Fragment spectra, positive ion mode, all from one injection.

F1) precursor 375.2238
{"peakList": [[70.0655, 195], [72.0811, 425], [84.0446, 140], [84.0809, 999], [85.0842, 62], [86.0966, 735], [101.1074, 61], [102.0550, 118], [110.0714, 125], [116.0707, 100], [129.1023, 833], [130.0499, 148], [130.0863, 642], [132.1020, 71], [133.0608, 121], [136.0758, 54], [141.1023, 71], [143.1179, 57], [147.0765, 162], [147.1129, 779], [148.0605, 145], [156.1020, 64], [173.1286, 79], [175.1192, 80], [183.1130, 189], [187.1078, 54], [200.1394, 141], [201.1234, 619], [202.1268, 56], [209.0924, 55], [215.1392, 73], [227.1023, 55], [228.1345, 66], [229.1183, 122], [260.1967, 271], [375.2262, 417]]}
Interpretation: Ion C16H31N4O6+, likely [M+H]+ of C16H30N4O6; structure open. Likely class: Polypeptides. Estimated probability 0.91. Retention time: 0.4 min.
Fragment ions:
  70.0655 C4H8N+
  72.0811 C4H10N+
  84.0446 C4H6NO+
  84.0809 C5H10N+
  86.0966 C5H12N+
  101.1074 C5H13N2+
  102.0550 C4H8NO2+
  110.0714 C5H8N3+
  116.0707 C5H10NO2+
  130.0499 C5H8NO3+
  130.0863 C6H12NO2+
  132.1020 C6H14NO2+
  133.0608 C4H9N2O3+
  136.0758 C8H10NO+
  141.1023 C7H13N2O+
  143.1179 C7H15N2O+
  147.0765 C5H11N2O3+
  147.1129 C6H15N2O2+
  148.0605 C5H10NO4+
  156.1020 C8H14NO2+
  173.1286 C8H17N2O2+
  175.1192 C6H15N4O2+
  183.1130 C9H15N2O2+
  187.1078 C8H15N2O3+
  200.1394 C9H18N3O2+
  201.1234 C9H17N2O3+
  215.1392 C10H19N2O3+
  227.1023 C10H15N2O4+
  228.1345 C10H18N3O3+
  229.1183 C10H17N2O4+
  260.1967 C12H26N3O3+
  375.2262 precursor
Structure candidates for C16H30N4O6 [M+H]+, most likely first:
  aspartylleucyllysine, CC(C)CC(NC(=O)C(N)CC(=O)O)C(=O)NC(CCCCN)C(=O)O: 27%
  aspartylisoleucyllysine, CCC(C)C(NC(=O)C(N)CC(=O)O)C(=O)NC(CCCCN)C(=O)O: 6%
  leucylaspartyllysine, CC(C)CC(N)C(=O)NC(CC(=O)O)C(=O)NC(CCCCN)C(=O)O: 4%
  not listed: 63%

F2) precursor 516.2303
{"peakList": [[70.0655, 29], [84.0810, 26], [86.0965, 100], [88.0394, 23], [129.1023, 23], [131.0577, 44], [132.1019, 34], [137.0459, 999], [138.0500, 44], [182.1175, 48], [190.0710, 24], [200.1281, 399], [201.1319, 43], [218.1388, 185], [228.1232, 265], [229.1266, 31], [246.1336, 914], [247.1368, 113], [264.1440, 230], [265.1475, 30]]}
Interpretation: No annotation. Retention time: 0.4 min.

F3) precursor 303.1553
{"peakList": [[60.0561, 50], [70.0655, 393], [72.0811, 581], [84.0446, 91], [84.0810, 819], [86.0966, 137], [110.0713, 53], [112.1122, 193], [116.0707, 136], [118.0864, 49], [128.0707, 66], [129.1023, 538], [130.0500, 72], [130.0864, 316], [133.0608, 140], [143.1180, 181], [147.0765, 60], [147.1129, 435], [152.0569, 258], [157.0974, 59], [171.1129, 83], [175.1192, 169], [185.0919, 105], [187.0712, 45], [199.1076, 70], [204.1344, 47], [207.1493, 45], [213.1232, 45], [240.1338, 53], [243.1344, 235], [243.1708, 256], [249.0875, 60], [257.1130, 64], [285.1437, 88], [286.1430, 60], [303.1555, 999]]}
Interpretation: Best ion formula, uncertain: C13H23N2O6+. Another ion of the same compound would help confirm this. Estimated probability 0.87. Retention time: 0.3 min.
Fragment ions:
  70.0655 C4H8N+
  72.0811 C4H10N+
  84.0446 C4H6NO+
  84.0810 C5H10N+
  86.0966 C5H12N+
  112.1122 C7H14N+
  116.0707 C5H10NO2+
  118.0864 C5H12NO2+
  128.0707 C6H10NO2+
  130.0500 C5H8NO3+
  130.0864 C6H12NO2+
  133.0608 C4H9N2O3+
  143.1180 C7H15N2O+
  147.0765 C5H11N2O3+
  147.1129 C6H15N2O2+
  157.0974 C7H13N2O2+
  171.1129 C8H15N2O2+
  185.0919 C8H13N2O3+
  187.0712 C7H11N2O4+
  199.1076 C9H15N2O3+
  207.1493 C12H19N2O+ (CH4O5 lost)
  213.1232 C10H17N2O3+ (C3H6O3 lost)
  243.1344 C11H19N2O4+ (C2H4O2 lost)
  257.1130 C11H17N2O5+ (C2H6O lost)
  285.1437 C13H21N2O5+ (H2O lost)
  303.1555 precursor

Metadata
Species: Mus musculus
Instrument: Q Exactive
Material: feces
Strain: C57BL/6N
Method: C18 UHPLC, Q Exactive, positive mode
Study: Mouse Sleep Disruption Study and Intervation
Tags: Sleep Disruption
